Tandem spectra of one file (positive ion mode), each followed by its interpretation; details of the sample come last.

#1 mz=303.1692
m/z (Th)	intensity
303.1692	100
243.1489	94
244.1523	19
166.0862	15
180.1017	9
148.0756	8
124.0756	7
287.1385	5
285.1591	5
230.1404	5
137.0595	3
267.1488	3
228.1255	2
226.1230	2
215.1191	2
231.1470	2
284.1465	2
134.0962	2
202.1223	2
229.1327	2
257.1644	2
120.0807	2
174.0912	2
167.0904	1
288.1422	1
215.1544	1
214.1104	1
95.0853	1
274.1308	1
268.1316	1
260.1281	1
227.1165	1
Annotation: Ion formula C17H23N2O3+; adduct and structure open. Class: Tetrapyrroles and derivatives. Confidence 0.99. RT = 236 s.
Peak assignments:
  303.1692: precursor
  287.1385: C16H19N2O3+ loss of CH4
  285.1591: C17H21N2O2+ loss of H2O
  243.1489: C15H19N2O+ loss of C2H4O2
  180.1017: C10H14NO2+ loss of C7H9NO
  166.0862: C9H12NO2+ loss of C8H11NO
  148.0756: C9H10NO+ loss of C8H13NO2
  124.0756: C7H10NO+ loss of C10H13NO2

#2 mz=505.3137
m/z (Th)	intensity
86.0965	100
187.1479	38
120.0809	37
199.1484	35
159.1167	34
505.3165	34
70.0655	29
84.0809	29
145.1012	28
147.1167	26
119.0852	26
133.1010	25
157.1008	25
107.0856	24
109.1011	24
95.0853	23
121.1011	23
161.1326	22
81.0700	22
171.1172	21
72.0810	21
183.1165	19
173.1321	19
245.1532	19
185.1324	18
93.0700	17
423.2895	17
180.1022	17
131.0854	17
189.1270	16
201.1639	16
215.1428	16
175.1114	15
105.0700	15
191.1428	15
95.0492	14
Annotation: C28H40F3N4O+ fits the precursor and fragments; [M+H]+ of C28H39F3N4O. Structure not assigned. RT = 203 s.
Peak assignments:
  505.3165: precursor
  423.2895: C26H36FN4+ loss of C2H4F2O
  245.1532: C14H19N3O+•
  215.1428: C15H19O+
  191.1428: C13H19O+
  189.1270: C13H17O+
  187.1479: C14H19+
  185.1324: C14H17+
  183.1165: C14H15+
  175.1114: C12H15O+
  173.1321: C13H17+
  159.1167: C12H15+
  157.1008: C12H13+
  147.1167: C11H15+
  145.1012: C11H13+
  133.1010: C10H13+
  131.0854: C10H11+
  121.1011: C9H13+
  119.0852: C9H11+
  109.1011: C8H13+
  107.0856: C8H11+
  95.0853: C7H11+
  95.0492: C6H7O+
  86.0965: C5H12N+
  84.0809: C5H10N+
  81.0700: C6H9+
  72.0810: C4H10N+
  70.0655: C4H8N+

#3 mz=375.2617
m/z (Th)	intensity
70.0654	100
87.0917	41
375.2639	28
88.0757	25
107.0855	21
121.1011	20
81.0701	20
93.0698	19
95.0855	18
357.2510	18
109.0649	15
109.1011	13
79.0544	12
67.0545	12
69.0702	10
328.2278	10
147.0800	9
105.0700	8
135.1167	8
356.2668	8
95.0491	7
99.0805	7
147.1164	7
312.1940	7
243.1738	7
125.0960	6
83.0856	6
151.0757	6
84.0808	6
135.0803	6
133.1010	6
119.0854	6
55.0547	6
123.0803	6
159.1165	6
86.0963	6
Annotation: Ion formula C22H35N2O3+; adduct and structure open. Confidence 0.99. RT = 217 s.
Peak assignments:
  375.2639: precursor
  328.2278: C21H30NO2+ loss of CH5NO
  312.1940: C20H26NO2+ loss of C2H9NO
  243.1738: C17H23O+ loss of C5H12N2O2
  159.1165: C12H15+
  151.0757: C9H11O2+
  147.1164: C11H15+
  147.0800: C10H11O+
  135.1167: C10H15+
  135.0803: C9H11O+
  133.1010: C10H13+
  125.0960: C8H13O+
  123.0803: C8H11O+
  121.1011: C9H13+
  119.0854: C9H11+
  109.1011: C8H13+
  109.0649: C7H9O+
  107.0855: C8H11+
  105.0700: C8H9+
  99.0805: C6H11O+
  95.0855: C7H11+
  95.0491: C6H7O+
  93.0698: C7H9+
  88.0757: C4H10NO+
  87.0917: C4H11N2+
  86.0963: C5H12N+
  84.0808: C5H10N+
  83.0856: C6H11+
  81.0701: C6H9+
  79.0544: C6H7+
  70.0654: C4H8N+
  69.0702: C5H9+
  67.0545: C5H7+
  55.0547: C4H7+

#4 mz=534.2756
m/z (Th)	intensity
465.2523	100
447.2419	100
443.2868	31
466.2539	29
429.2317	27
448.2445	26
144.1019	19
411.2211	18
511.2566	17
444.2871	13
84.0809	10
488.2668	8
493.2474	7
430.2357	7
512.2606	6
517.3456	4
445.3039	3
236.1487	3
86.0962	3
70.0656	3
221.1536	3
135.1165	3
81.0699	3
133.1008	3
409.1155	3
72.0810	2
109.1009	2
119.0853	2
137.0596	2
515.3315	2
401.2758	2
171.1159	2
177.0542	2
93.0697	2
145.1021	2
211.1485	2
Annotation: Not annotated. RT = 236 s

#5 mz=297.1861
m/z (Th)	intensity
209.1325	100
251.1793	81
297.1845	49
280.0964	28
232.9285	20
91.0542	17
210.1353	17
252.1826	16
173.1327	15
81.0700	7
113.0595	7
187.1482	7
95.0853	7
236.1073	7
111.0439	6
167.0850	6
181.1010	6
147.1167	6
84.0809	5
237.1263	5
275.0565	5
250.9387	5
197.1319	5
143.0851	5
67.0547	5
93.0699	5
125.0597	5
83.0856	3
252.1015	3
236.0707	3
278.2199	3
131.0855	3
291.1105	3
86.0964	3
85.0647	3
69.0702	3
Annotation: Ion formula C20H25O2+; adduct and structure open. Confidence 0.99. RT = 212 s.
Ranked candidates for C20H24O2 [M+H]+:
  0.29 CC(C)c1ccc2c(c1)CCC1C3=C(CCC21C)C(=O)OC3
  0.71 something else
Peak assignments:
  297.1845: precursor
  251.1793: C19H23+ loss of CH2O2
  237.1263: C17H17O+ loss of C3H8O
  209.1325: C16H17+ loss of C4H8O2
  197.1319: C15H17+ loss of C5H8O2
  187.1482: C14H19+ loss of C6H6O2
  181.1010: C14H13+ loss of C6H12O2
  173.1327: C13H17+ loss of C7H8O2
  167.0850: C13H11+ loss of C7H14O2
  147.1167: C11H15+ loss of C9H10O2
  143.0851: C11H11+ loss of C9H14O2
  125.0597: C7H9O2+ loss of C13H16
  113.0595: C6H9O2+ loss of C14H16
  111.0439: C6H7O2+ loss of C14H18
  95.0853: C7H11+
  93.0699: C7H9+
  91.0542: C7H7+
  81.0700: C6H9+
  67.0547: C5H7+

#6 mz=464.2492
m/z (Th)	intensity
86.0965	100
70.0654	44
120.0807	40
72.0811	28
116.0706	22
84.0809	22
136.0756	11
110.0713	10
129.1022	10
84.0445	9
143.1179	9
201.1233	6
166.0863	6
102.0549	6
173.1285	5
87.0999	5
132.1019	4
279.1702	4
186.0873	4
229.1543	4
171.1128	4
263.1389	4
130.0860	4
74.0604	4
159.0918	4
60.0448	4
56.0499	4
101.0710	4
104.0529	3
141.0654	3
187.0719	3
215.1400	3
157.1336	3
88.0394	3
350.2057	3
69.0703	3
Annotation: Ion formula C25H35N3NaO4+; adduct and structure open. Another ion of the same compound would help confirm this. Confidence 0.91. RT = 147 s.
Peak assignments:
  229.1543: C11H21N2O3+
  201.1233: C9H17N2O3+
  186.0873: C7H12N3O3+
  173.1285: C8H17N2O2+
  171.1128: C8H15N2O2+
  166.0863: C9H12NO2+
  143.1179: C7H15N2O+
  136.0756: C8H10NO+
  132.1019: C6H14NO2+
  116.0706: C5H10NO2+
  110.0713: C5H8N3+
  102.0549: C4H8NO2+
  86.0965: C5H12N+
  84.0809: C5H10N+
  84.0445: C4H6NO+
  72.0811: C4H10N+
  70.0654: C4H8N+

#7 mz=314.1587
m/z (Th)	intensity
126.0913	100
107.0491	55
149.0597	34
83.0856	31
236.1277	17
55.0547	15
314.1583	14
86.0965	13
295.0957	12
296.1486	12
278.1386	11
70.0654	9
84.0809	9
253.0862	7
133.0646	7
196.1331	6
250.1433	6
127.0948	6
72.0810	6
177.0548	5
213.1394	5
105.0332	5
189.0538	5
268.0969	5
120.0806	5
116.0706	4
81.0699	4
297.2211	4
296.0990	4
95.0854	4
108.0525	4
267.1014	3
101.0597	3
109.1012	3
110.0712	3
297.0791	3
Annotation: Ion formula C15H24NO6+; adduct and structure open. Confidence 0.98. RT = 169 s.
Peak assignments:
  314.1583: precursor
  296.1486: C15H22NO5+ loss of H2O
  278.1386: C15H20NO4+ loss of 2 H2O
  250.1433: C14H20NO3+ loss of CH2O2 + H2O
  236.1277: C13H18NO3+ loss of C2H6O3
  196.1331: C11H18NO2+ loss of C4H6O4
  149.0597: C9H9O2+ loss of C6H15NO4
  133.0646: C9H9O+ loss of C6H15NO5
  126.0913: C7H12NO+ loss of C8H12O5
  116.0706: C5H10NO2+ loss of C10H14O4
  107.0491: C7H7O+
  105.0332: C7H5O+
  86.0965: C5H12N+
  84.0809: C5H10N+
  83.0856: C6H11+
  81.0699: C6H9+
  72.0810: C4H10N+
  70.0654: C4H8N+
  55.0547: C4H7+

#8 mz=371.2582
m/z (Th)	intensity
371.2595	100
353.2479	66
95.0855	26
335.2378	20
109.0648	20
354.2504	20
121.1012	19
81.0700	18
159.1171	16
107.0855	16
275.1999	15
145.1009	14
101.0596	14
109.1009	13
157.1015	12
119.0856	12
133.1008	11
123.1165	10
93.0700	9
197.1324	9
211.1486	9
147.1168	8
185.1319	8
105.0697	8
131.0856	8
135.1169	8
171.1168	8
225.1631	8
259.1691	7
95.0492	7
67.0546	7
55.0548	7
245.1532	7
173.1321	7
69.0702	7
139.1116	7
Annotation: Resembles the [M+H-H2O]+ spectrum of ChenoDeoxyCholic acid (CC(CCC(=O)O)C1CCC2C3C(O)CC4CC(O)CCC4(C)C3CCC12C, m/z 375.2894); the precursor differs by -H4. (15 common, 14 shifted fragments) Ion formula C24H35O3+. The formula is firmer than the structure. RT = 217 s.
Peak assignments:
  371.2595: precursor
  353.2479: C24H33O2+ loss of H2O
  335.2378: C24H31O+ loss of 2 H2O
  275.1999: C18H27O2+ loss of C6H8O
  225.1631: C17H21+ loss of C7H14O3
  211.1486: C16H19+ loss of C8H16O3
  197.1324: C15H17+ loss of C9H18O3
  185.1319: C14H17+ loss of C10H18O3
  173.1321: C13H17+ loss of C11H18O3
  171.1168: C13H15+
  159.1171: C12H15+
  157.1015: C12H13+
  147.1168: C11H15+
  145.1009: C11H13+
  135.1169: C10H15+
  133.1008: C10H13+
  131.0856: C10H11+
  123.1165: C9H15+
  121.1012: C9H13+
  119.0856: C9H11+
  109.1009: C8H13+
  107.0855: C8H11+
  105.0697: C8H9+
  95.0855: C7H11+
  93.0700: C7H9+
  81.0700: C6H9+
  69.0702: C5H9+
  67.0546: C5H7+

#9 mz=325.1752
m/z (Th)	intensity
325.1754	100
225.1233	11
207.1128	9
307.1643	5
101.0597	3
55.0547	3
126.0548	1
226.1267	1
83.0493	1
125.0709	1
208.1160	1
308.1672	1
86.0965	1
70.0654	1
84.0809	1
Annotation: Tentative composition C16H25N2O5+. Confidence 0.80. RT = 118 s.
Peak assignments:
  325.1754: precursor
  307.1643: C16H23N2O4+ loss of H2O
  225.1233: C11H17N2O3+ loss of C5H8O2
  207.1128: C11H15N2O2+ loss of C5H10O3
  126.0548: C6H8NO2+ loss of C10H17NO3
  125.0709: C6H9N2O+
  101.0597: C5H9O2+
  86.0965: C5H12N+
  84.0809: C5H10N+
  83.0493: C5H7O+
  70.0654: C4H8N+
  55.0547: C4H7+

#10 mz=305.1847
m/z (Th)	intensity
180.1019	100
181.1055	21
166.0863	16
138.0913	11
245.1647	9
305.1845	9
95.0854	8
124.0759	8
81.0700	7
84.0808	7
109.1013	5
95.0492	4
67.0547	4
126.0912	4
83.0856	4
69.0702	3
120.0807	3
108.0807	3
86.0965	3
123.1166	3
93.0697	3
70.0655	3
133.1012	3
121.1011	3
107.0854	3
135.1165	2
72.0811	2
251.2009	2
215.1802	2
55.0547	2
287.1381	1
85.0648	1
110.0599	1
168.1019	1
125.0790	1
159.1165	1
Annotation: Ion formula C17H25N2O3+; adduct and structure open. Confidence 0.98. RT = 176 s.
Peak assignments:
  305.1845: precursor
  245.1647: C15H21N2O+ loss of C2H4O2
  180.1019: C10H14NO2+ loss of C7H11NO
  166.0863: C9H12NO2+ loss of C8H13NO
  138.0913: C8H12NO+ loss of C9H13NO2
  124.0759: C7H10NO+ loss of C10H15NO2
  109.1013: C8H13+ loss of C9H12N2O3
  95.0854: C7H11+
  95.0492: C6H7O+
  84.0808: C5H10N+
  81.0700: C6H9+
  67.0547: C5H7+

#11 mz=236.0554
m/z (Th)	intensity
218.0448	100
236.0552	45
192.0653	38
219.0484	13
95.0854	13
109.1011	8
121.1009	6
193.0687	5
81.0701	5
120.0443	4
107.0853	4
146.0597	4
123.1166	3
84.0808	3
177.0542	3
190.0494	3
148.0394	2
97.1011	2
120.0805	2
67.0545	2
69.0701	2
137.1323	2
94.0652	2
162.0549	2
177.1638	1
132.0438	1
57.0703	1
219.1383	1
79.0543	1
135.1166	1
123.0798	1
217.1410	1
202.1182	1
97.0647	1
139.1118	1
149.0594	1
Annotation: Ion C11H10NO5+, likely [M+H]+ of C11H9NO5; structure open. Confidence 0.83. RT = 157 s.
Peak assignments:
  236.0552: precursor
  218.0448: C11H8NO4+ loss of H2O
  192.0653: C10H10NO3+ loss of CO2
  120.0443: C7H6NO+ loss of C4H4O4

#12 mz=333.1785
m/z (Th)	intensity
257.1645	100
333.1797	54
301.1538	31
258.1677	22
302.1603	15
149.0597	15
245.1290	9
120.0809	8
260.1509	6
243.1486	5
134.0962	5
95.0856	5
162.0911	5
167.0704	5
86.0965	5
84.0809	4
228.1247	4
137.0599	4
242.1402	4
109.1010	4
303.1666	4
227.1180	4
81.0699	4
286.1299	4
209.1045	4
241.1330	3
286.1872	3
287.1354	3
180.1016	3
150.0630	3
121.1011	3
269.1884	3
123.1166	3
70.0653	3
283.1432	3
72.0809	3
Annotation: Ion C18H25N2O4+, likely [M+H]+ of C18H24N2O4; structure open. Confidence 0.95. RT = 199 s.
Peak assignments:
  333.1797: precursor
  301.1538: C17H21N2O3+ loss of CH4O
  257.1645: C16H21N2O+ loss of C2H4O3
  245.1290: C14H17N2O2+ loss of C4H8O2
  243.1486: C15H19N2O+ loss of C3H6O3
  167.0704: C9H11O3+ loss of C9H14N2O
  162.0911: C10H12NO+ loss of C8H13NO3
  149.0597: C9H9O2+ loss of C9H16N2O2
  137.0599: C8H9O2+ loss of C10H16N2O2
  134.0962: C9H12N+ loss of C9H13NO4
  109.1010: C8H13+
  95.0856: C7H11+
  86.0965: C5H12N+
  84.0809: C5H10N+

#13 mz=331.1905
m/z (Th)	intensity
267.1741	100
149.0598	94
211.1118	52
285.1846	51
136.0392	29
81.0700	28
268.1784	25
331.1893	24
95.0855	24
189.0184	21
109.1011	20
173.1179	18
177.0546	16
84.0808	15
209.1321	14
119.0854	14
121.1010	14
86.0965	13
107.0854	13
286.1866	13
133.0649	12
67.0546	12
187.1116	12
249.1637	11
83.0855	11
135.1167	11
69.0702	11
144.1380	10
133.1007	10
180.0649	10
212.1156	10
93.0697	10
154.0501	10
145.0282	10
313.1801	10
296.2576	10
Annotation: Precursor ion composition C20H27O4+; no structure assigned. RT = 204 s.
Peak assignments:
  331.1893: precursor
  313.1801: C20H25O3+ loss of H2O
  285.1846: C19H25O2+ loss of CH2O2
  267.1741: C19H23O+ loss of CH2O2 + H2O
  249.1637: C19H21+ loss of CH6O4
  211.1118: C15H15O+ loss of C5H12O3
  209.1321: C16H17+ loss of C4H10O4
  187.1116: C13H15O+ loss of C7H12O3
  177.0546: C10H9O3+ loss of C10H18O
  173.1179: C9H17O3+ loss of C11H10O
  149.0598: C9H9O2+ loss of C11H18O2
  145.0282: C9H5O2+ loss of C11H22O2
  135.1167: C10H15+ loss of C10H12O4
  133.1007: C10H13+ loss of C10H14O4
  133.0649: C9H9O+ loss of C11H18O3
  121.1010: C9H13+
  119.0854: C9H11+
  109.1011: C8H13+
  107.0854: C8H11+
  95.0855: C7H11+
  93.0697: C7H9+
  83.0855: C6H11+
  81.0700: C6H9+
  69.0702: C5H9+
  67.0546: C5H7+

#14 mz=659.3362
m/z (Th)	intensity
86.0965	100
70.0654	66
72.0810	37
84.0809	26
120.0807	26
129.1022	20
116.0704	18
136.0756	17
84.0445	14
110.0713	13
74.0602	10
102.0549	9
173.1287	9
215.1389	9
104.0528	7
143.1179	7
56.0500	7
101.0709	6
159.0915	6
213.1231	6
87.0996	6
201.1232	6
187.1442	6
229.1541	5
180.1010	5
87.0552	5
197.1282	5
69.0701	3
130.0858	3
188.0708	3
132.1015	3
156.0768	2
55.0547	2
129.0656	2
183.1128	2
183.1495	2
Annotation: Ion formula C32H47N6O9+; adduct and structure open. Confidence 0.95. RT = 175 s.
Peak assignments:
  229.1541: C11H21N2O3+
  215.1389: C10H19N2O3+
  213.1231: C10H17N2O3+
  201.1232: C9H17N2O3+
  197.1282: C10H17N2O2+
  187.1442: C9H19N2O2+
  180.1010: C10H14NO2+
  173.1287: C8H17N2O2+
  159.0915: C10H11N2+
  143.1179: C7H15N2O+
  136.0756: C8H10NO+
  116.0704: C5H10NO2+
  110.0713: C5H8N3+
  102.0549: C4H8NO2+
  101.0709: C4H9N2O+
  87.0552: C3H7N2O+
  86.0965: C5H12N+
  84.0809: C5H10N+
  84.0445: C4H6NO+
  74.0602: C3H8NO+
  72.0810: C4H10N+
  70.0654: C4H8N+
  56.0500: C3H6N+

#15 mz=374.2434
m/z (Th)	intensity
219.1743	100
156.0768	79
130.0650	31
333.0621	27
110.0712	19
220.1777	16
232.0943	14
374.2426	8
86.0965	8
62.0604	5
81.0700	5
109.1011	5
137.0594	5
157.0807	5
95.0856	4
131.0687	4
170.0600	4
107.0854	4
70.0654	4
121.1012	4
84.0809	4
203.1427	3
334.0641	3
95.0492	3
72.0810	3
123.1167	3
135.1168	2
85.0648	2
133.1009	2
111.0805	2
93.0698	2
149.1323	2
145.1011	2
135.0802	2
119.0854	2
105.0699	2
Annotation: Ion C21H32N3O3+, likely [M+H]+ of C21H31N3O3; structure open. Confidence 0.92. RT = 190 s.
Ranked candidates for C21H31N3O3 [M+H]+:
  0.20 CC(C)(C)c1cc(CNC(Cc2cnc[nH]2)C(=O)O)cc(C(C)(C)C)c1O (in silico)
  0.80 something else
Peak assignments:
  374.2426: precursor
  219.1743: C15H23O+ loss of C6H9N3O2
  170.0600: C11H8NO+
  156.0768: C6H10N3O2+
  137.0594: C8H9O2+
  130.0650: C9H8N+
  110.0712: C5H8N3+
  109.1011: C8H13+
  95.0856: C7H11+
  86.0965: C5H12N+
  81.0700: C6H9+
  62.0604: C2H8NO+

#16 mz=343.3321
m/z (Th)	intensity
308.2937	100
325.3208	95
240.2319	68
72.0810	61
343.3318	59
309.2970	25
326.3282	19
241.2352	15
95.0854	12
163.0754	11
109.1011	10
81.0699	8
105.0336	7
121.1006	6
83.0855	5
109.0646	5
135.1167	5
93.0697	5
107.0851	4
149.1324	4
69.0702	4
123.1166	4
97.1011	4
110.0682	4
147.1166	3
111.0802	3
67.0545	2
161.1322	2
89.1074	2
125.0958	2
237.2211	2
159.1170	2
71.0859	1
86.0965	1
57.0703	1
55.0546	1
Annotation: Ion C20H43N2O2+, likely [M+H]+ of C20H42N2O2; structure open. Class: Fatty Acyls. Confidence 0.97. RT = 253 s.
Ranked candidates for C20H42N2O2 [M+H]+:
  0.04 CCCCCCCC(O)CCCCCCCC(=O)NCCCCN (in silico)
  0.03 CCCCCCCCC(O)CCCCCCC(=O)NCCCCN (in silico)
  0.03 CCCCCCCCCC(O)CCCCCC(=O)NCCCCN (in silico)
  0.03 NCCCCNC(=O)CCCCCCCCCCCCCCCO (in silico)
  0.87 something else
Peak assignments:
  343.3318: precursor
  325.3208: C20H41N2O+ loss of H2O
  308.2937: C20H38NO+ loss of H2O + NH3
  240.2319: C15H30NO+ loss of C5H13NO
  135.1167: C10H15+
  121.1006: C9H13+
  109.1011: C8H13+
  109.0646: C7H9O+
  95.0854: C7H11+
  93.0697: C7H9+
  83.0855: C6H11+
  81.0699: C6H9+
  72.0810: C4H10N+

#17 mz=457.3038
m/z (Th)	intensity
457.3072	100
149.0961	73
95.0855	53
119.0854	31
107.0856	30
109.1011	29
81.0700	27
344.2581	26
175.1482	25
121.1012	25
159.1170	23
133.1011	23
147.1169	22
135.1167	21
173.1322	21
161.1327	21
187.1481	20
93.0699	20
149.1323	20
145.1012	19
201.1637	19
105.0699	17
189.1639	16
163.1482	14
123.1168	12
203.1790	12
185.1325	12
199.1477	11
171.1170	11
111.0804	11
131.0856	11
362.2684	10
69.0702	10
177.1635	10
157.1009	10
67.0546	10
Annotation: Ion C27H41N2O4+; neutral C27H40N2O4, RDBE 9; structure open. RT = 251 s.
Peak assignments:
  457.3072: precursor
  362.2684: C22H36NO3+ loss of C5H5NO
  344.2581: C22H34NO2+ loss of C5H7NO2
  203.1790: C15H23+
  201.1637: C15H21+
  199.1477: C15H19+
  189.1639: C14H21+
  187.1481: C14H19+
  185.1325: C14H17+
  177.1635: C13H21+
  175.1482: C13H19+
  173.1322: C13H17+
  171.1170: C13H15+
  163.1482: C12H19+
  161.1327: C12H17+
  159.1170: C12H15+
  157.1009: C12H13+
  149.1323: C11H17+
  149.0961: C10H13O+
  147.1169: C11H15+
  145.1012: C11H13+
  135.1167: C10H15+
  133.1011: C10H13+
  131.0856: C10H11+
  123.1168: C9H15+
  121.1012: C9H13+
  119.0854: C9H11+
  111.0804: C7H11O+
  109.1011: C8H13+
  107.0856: C8H11+
  105.0699: C8H9+
  95.0855: C7H11+
  93.0699: C7H9+
  81.0700: C6H9+
  69.0702: C5H9+
  67.0546: C5H7+

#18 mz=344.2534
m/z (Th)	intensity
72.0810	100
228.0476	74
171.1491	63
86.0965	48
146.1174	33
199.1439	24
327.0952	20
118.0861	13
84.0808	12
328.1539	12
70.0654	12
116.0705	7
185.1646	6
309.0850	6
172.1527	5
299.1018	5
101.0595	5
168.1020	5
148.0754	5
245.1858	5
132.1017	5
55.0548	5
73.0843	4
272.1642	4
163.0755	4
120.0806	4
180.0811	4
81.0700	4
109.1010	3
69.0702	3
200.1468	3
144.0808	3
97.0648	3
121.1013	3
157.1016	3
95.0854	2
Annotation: Ion C17H34N3O4+, likely [M+H]+ of C17H33N3O4; structure open. Confidence 0.94. RT = 163 s.
Ranked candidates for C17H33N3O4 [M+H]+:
  0.10 CCC(C)C(NC(=O)C(NC(=O)C(N)C(C)C)C(C)C)C(=O)OC (in silico)
  0.90 something else
Peak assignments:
  245.1858: C12H25N2O3+ loss of C5H9NO
  199.1439: C10H19N2O2+ loss of C7H15NO2
  185.1646: C10H21N2O+ loss of C7H13NO3
  171.1491: C9H19N2O+ loss of C8H15NO3
  168.1020: C9H14NO2+ loss of C8H20N2O2
  163.0755: C10H11O2+ loss of C7H23N3O2
  148.0754: C9H10NO+ loss of C8H24N2O3
  146.1174: C7H16NO2+ loss of C10H18N2O2
  132.1017: C6H14NO2+
  118.0861: C5H12NO2+
  116.0705: C5H10NO2+
  101.0595: C5H9O2+
  86.0965: C5H12N+
  84.0808: C5H10N+
  72.0810: C4H10N+
  70.0654: C4H8N+
  55.0548: C4H7+

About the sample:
Organism or sample type: Mus musculus
Instrument: Q Exactive
Sample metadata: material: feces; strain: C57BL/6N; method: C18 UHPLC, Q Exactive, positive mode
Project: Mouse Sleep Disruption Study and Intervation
